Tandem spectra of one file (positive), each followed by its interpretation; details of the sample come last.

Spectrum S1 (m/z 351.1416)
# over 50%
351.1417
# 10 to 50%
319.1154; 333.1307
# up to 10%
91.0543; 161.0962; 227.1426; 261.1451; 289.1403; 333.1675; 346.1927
C16H24NaO7+; most likely C16H24O7 as [M+Na]+. No structure assigned. Elutes at 202 s.
Peak formulas, by exact mass: 91.0543: C7H7+ | 161.0962: C11H13O+ | 261.1451: C14H22NaO3+ loss of C2H2O4 | 289.1403: C15H22NaO4+ loss of CH2O3 | 319.1154: C15H20NaO6+ loss of CH4O | 333.1307: C16H22NaO6+ loss of H2O | 351.1417: precursor

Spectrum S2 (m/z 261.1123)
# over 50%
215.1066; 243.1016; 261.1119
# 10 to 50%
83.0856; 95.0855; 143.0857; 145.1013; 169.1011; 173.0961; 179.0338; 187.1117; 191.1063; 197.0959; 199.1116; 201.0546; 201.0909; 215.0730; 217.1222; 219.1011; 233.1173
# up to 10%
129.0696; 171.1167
Composition C15H17O4+; not identified further. Elutes at 202 s.
Peak formulas, by exact mass: 83.0856: C6H11+ | 95.0855: C7H11+ | 129.0696: C10H9+ | 143.0857: C11H11+ | 145.1013: C11H13+ | 169.1011: C13H13+ loss of C2H4O4 | 171.1167: C13H15+ loss of C2H2O4 | 173.0961: C12H13O+ loss of C3H4O3 | 179.0338: C9H7O4+ loss of C6H10 | 187.1117: C13H15O+ loss of C2H2O3 | 191.1063: C12H15O2+ loss of C3H2O2 | 197.0959: C14H13O+ loss of CH2O2 + H2O | 199.1116: C14H15O+ loss of CH2O3 | 201.0546: C12H9O3+ loss of C3H8O | 201.0909: C13H13O2+ loss of C2H4O2 | 215.1066: C14H15O2+ loss of CH2O2 | 217.1222: C14H17O2+ loss of CO2 | 219.1011: C13H15O3+ loss of C2H2O | 233.1173: C14H17O3+ loss of CO | 243.1016: C15H15O3+ loss of H2O | 261.1119: precursor

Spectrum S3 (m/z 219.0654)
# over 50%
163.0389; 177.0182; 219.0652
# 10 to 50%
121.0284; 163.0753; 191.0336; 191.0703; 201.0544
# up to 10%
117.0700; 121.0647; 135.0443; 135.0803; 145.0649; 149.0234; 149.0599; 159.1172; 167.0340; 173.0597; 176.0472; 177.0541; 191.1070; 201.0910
Composition C12H11O4+; not identified further. Elutes at 204 s.
Peak formulas, by exact mass: 121.0284: C7H5O2+ loss of C5H6O2 | 121.0647: C8H9O+ loss of C4H2O3 | 135.0803: C9H11O+ loss of C3O3 | 145.0649: C10H9O+ loss of C2H2O3 | 149.0234: C8H5O3+ loss of C4H6O | 149.0599: C9H9O2+ loss of C3H2O2 | 163.0389: C9H7O3+ loss of C3H4O | 163.0753: C10H11O2+ loss of C2O2 | 167.0340: C8H7O4+ loss of C4H4 | 173.0597: C11H9O2+ loss of CH2O2 | 177.0182: C9H5O4+ loss of C3H6 | 177.0541: C10H9O3+ loss of C2H2O | 191.0336: C10H7O4+ loss of C2H4 | 191.0703: C11H11O3+ loss of CO | 201.0544: C12H9O3+ loss of H2O | 219.0652: precursor

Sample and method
Source given for the study: environmental samples
Acquired on: Q Exactive
Method: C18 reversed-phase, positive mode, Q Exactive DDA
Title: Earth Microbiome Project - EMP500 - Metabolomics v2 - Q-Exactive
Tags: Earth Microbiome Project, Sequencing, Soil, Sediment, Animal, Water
